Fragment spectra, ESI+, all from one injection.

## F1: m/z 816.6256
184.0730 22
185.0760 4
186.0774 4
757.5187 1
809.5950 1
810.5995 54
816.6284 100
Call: No confident match or formula. tR 7.2 min.

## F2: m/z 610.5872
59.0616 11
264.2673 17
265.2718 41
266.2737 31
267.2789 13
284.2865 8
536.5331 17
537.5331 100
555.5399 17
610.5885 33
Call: No annotation. tR 7.2 min.

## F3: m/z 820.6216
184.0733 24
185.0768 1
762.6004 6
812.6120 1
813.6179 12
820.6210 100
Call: [M+H]+ of PC O-40:6, C48H86NO7P (rule-based lipid annotation). Sum composition; the individual chains are not resolved. tR 7.2 min.
Peaks: 184.0733: C5H15NO4P+; 820.6210: C48H87NO7P+ (precursor)

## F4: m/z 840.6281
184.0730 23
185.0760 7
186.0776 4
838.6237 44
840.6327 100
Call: Not annotated. tR 7.2 min.

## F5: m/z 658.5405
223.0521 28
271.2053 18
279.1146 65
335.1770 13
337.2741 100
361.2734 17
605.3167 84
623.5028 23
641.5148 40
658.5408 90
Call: Fragments are those of a diacylglycerol. Mass fits DG 18:2_20:4, C41H68O5, as [M+NH4]+. tR 7.3 min.
Peaks: 271.2053: C19H27O+; 337.2741: C21H37O3+; 361.2734: C23H37O3+; 623.5028: C41H67O4+ (loss of H2O + NH3); 641.5148: C41H69O5+ (loss of NH3); 658.5408: C41H72NO5+ (precursor)

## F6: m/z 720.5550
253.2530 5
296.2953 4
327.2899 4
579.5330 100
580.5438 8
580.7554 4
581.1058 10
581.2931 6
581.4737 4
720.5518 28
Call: Level 3: PE 34:0 | C39H78NO8P | [M+H]+. Sum composition; the individual chains are not resolved. tR 7.3 min.
Peaks: 253.2530: C17H33O+; 579.5330: C37H71O4+ (loss of C2H8NO4P); 720.5518: C39H79NO8P+ (precursor)

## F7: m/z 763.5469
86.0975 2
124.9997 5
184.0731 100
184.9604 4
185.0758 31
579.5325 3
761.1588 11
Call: No confident match or formula. tR 7.3 min.

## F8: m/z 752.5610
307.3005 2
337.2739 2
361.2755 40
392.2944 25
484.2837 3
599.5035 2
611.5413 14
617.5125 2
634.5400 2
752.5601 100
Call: Lipid PE O-38:5 (C43H78NO7P, [M+H]+); chains and positions are not fixed. Confidence 0.99. tR 7.3 min.
Peaks: 307.3005: C21H39O+; 337.2739: C21H37O3+; 361.2755: C23H37O3+; 484.2837: C25H43NO6P+; 599.5035: C39H67O4+ (loss of C4H12NO3P); 611.5413: C41H71O3+ (loss of C2H8NO4P); 752.5601: C43H79NO7P+ (precursor)

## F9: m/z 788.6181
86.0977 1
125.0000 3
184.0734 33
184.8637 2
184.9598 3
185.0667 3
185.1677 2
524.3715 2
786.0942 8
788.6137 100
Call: Lipid: PC 36:1 (C44H86NO8P, [M+H]+). Sum composition; the individual chains are not resolved. tR 7.3 min.
Peaks: 125.0000: C2H6O4P+; 184.0734: C5H15NO4P+; 524.3715: C26H55NO7P+; 788.6137: C44H87NO8P+ (precursor)

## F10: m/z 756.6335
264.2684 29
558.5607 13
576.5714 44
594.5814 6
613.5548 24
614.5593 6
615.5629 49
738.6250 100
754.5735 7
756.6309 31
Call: Lipid HexCer 38:1;O2 (C44H85NO8, [M+H]+); chains and positions are not fixed. Confidence 0.98. tR 7.4 min.
Peaks: 264.2684: C18H34N+; 558.5607: C38H72NO+ (loss of C6H14O7); 576.5714: C38H74NO2+ (loss of C6H12O6); 594.5814: C38H76NO3+ (loss of C6H10O5); 613.5548: C41H73O3+ (loss of C3H13NO5); 738.6250: C44H84NO7+ (loss of H2O); 756.6309: C44H86NO8+ (precursor)

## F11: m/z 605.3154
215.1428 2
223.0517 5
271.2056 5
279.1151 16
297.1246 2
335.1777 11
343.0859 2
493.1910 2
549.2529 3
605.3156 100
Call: C33H50O6P2, seen as [M+H]+. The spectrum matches Bis (2,4-di-tert-butylphenyl) pentaerythritol diphosphite, CC(C)(C)c1ccc(OP2OCC3(CO2)COP(Oc2ccc(C(C)(C)C)cc2C(C)(C)C)OC3)c(C(C)(C)C)c1 (MSI level 2). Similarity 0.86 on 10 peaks. tR 7.5 min.
Peaks: 215.1428: C15H19O+; 223.0517: C11H12O3P+; 271.2056: C19H27O+; 335.1777: C19H28O3P+; 605.3156: C33H51O6P2+ (precursor)

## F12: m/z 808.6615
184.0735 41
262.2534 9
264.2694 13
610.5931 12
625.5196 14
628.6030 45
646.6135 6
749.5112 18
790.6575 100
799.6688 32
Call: No confident match or formula. tR 7.6 min.

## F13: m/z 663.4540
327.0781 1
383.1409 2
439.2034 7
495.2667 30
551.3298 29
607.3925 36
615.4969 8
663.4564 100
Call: C42H63O4P, seen as [M+H]+. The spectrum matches Tris(2,4-di-tert-butylphenyl)phosphate, CC(C)(C)c1ccc(OP(=O)(Oc2ccc(C(C)(C)C)cc2C(C)(C)C)Oc2ccc(C(C)(C)C)cc2C(C)(C)C)c(C(C)(C)C)c1 (MSI level 2). Stereochemistry is not determined. Belongs to Organic phosphoric acids and derivatives. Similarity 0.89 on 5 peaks. tR 7.7 min.
Peaks: 383.1409: C22H24O4P+; 439.2034: C26H32O4P+; 495.2667: C30H40O4P+ (loss of C12H24); 551.3298: C34H48O4P+ (loss of C8H16); 607.3925: C38H56O4P+ (loss of C4H8); 663.4564: C42H64O4P+ (precursor)

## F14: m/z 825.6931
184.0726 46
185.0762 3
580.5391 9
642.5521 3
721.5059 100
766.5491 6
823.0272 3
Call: No annotation. tR 7.7 min.

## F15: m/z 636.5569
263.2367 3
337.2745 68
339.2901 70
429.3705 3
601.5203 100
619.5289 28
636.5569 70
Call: Level 3: DG 18:1_18:2 | C39H70O5 | [M+NH4]+. tR 7.7 min.
Peaks: 337.2745: C21H37O3+; 339.2901: C21H39O3+; 601.5203: C39H69O4+ (loss of H2O + NH3); 619.5289: C39H71O5+ (loss of NH3); 636.5569: C39H74NO5+ (precursor)

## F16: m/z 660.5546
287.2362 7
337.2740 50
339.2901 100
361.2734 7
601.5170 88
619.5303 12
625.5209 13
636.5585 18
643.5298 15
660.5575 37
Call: Fragments are those of a diacylglycerol. Mass fits DG 38:5, C41H70O5, as [M+NH4]+. Sum composition; the individual chains are not resolved. tR 7.7 min.
Peaks: 287.2362: C20H31O+; 337.2740: C21H37O3+; 339.2901: C21H39O3+; 361.2734: C23H37O3+; 601.5170: C39H69O4+ (loss of C2H5NO); 619.5303: C39H71O5+ (loss of C2H3N); 625.5209: C41H69O4+ (loss of H2O + NH3); 643.5298: C41H71O5+ (loss of NH3); 660.5575: C41H74NO5+ (precursor)

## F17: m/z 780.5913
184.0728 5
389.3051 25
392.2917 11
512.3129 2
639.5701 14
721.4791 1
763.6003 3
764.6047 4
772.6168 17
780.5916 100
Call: Composition C45H83NO7P+; not identified further. Likely class: Glycerophospholipids. Confidence 1.00. tR 7.7 min.
Peaks: 184.0728: C5H15NO4P+; 389.3051: C25H41O3+; 392.2917: C20H43NO4P+; 512.3129: C27H47NO6P+; 639.5701: C43H75O3+ (loss of C2H8NO4P); 780.5916: C45H83NO7P+ (precursor)

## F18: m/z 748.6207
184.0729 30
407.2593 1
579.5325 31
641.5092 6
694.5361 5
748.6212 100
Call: [M+H]+ of PC O-34:0, C42H86NO7P (rule-based lipid annotation). tR 7.8 min.
Peaks: 184.0729: C5H15NO4P+; 579.5325: C37H71O4+ (loss of C5H16NO3P); 748.6212: C42H87NO7P+ (precursor)

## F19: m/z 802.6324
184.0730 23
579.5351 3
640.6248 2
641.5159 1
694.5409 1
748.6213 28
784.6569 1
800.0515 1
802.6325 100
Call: phosphatidylcholine; PC 37:1; C45H88NO8P; [M+H]+. Sum composition; the individual chains are not resolved. tR 7.8 min.
Peaks: 184.0730: C5H15NO4P+; 579.5351: C37H71O4+; 640.6248: C40H82NO4+ (loss of C5H7O4P); 748.6213: C42H87NO7P+ (loss of C3H2O); 802.6325: C45H89NO8P+ (precursor)

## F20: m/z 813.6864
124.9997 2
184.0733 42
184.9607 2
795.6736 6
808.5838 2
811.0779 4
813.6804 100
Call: Level 3: SM 42:2;O2 | C47H93N2O6P | [M+H]+. tR 7.8 min.
Peaks: 184.0733: C5H15NO4P+; 795.6736: C47H92N2O5P+ (loss of H2O); 813.6804: C47H94N2O6P+ (precursor)

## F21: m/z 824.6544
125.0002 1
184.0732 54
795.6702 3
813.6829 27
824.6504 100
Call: ether phosphatidylcholine; PC O-40:4; C48H90NO7P; [M+H]+. tR 7.8 min.
Peaks: 184.0732: C5H15NO4P+; 824.6504: C48H91NO7P+ (precursor)

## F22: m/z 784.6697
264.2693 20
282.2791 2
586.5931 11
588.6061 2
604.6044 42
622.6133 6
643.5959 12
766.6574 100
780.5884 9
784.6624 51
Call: C46H90NO8+; most likely C46H89NO8 as [M+H]+. No structure assigned. Likely class: Sphingolipids. Confidence 1.00. tR 8.0 min.
Peaks: 264.2693: C18H34N+; 586.5931: C40H76NO+ (loss of C6H14O7); 604.6044: C40H78NO2+ (loss of C6H12O6); 622.6133: C40H80NO3+ (loss of C6H10O5); 766.6574: C46H88NO7+ (loss of H2O); 784.6624: C46H90NO8+ (precursor)

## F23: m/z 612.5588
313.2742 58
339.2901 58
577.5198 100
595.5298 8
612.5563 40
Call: Head-group and chain ions give diacylglycerol: DG 16:0_18:1, C37H70O5, [M+NH4]+. Double-bond positions are not determined. tR 8.0 min.
Peaks: 313.2742: C19H37O3+; 339.2901: C21H39O3+; 577.5198: C37H69O4+ (loss of H2O + NH3); 595.5298: C37H71O5+ (loss of NH3); 612.5563: C37H74NO5+ (precursor)

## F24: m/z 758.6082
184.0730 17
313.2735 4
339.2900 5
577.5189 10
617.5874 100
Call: Composition C43H85NO7P+; not identified further. Likely class: Glycerophospholipids. Confidence 0.95. tR 8.0 min.
Peaks: 184.0730: C5H15NO4P+; 313.2735: C19H37O3+; 339.2900: C21H39O3+; 577.5189: C37H69O4+ (loss of C6H16NO3P); 617.5874: C41H77O3+ (loss of C2H8NO4P)

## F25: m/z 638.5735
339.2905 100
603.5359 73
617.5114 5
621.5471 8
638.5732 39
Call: [M+NH4]+ of DG 18:1_18:1, C39H72O5 (rule-based lipid annotation). Double-bond positions are not determined. tR 8.1 min.
Peaks: 339.2905: C21H39O3+; 603.5359: C39H71O4+ (loss of H2O + NH3); 621.5471: C39H73O5+ (loss of NH3); 638.5732: C39H76NO5+ (precursor)

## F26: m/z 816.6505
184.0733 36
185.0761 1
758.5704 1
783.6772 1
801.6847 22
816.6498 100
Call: Lipid: PC 38:1 (C46H90NO8P, [M+H]+). tR 8.1 min.
Peaks: 184.0733: C5H15NO4P+; 816.6498: C46H91NO8P+ (precursor)

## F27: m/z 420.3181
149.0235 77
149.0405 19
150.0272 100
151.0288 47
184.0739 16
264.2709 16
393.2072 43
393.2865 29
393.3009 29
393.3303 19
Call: Not annotated. tR 8.1 min.

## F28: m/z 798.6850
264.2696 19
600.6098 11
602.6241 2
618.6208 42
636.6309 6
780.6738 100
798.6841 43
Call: C47H92NO8+; most likely C47H91NO8 as [M+H]+. No structure assigned. Likely class: Sphingolipids. Confidence 1.00. tR 8.2 min.
Peaks: 264.2696: C18H34N+; 600.6098: C41H78NO+ (loss of C6H14O7); 618.6208: C41H80NO2+ (loss of C6H12O6); 636.6309: C41H82NO3+ (loss of C6H10O5); 780.6738: C47H90NO7+ (loss of H2O); 798.6841: C47H92NO8+ (precursor)

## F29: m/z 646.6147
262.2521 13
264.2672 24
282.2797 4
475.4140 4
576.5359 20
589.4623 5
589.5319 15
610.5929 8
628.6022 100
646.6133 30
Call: Composition C42H80NO3+; not identified further. Likely class: Sphingolipids. Confidence 0.98. tR 8.2 min.
Peaks: 262.2521: C18H32N+; 264.2672: C18H34N+; 282.2797: C18H36NO+; 576.5359: C37H70NO3+ (loss of C5H10); 610.5929: C42H76NO+ (loss of 2 H2O); 628.6022: C42H78NO2+ (loss of H2O); 646.6133: C42H80NO3+ (precursor)

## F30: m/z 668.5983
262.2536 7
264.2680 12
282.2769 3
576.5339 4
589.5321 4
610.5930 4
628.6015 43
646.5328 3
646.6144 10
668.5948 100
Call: C42H79NNaO3+; most likely C42H79NO3 as [M+Na]+. No structure assigned. Likely class: Sphingolipids. Confidence 0.97. tR 8.2 min.
Peaks: 262.2536: C18H32N+; 668.5948: C42H79NNaO3+ (precursor)

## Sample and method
Organism: Mus musculus
Study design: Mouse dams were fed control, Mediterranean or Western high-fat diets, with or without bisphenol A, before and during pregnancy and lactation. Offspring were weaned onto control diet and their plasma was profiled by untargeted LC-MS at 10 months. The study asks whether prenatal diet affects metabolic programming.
Sample metadata: treatment: maternal control diet plus BPA; material: plasma; time: 10 months
Dataset: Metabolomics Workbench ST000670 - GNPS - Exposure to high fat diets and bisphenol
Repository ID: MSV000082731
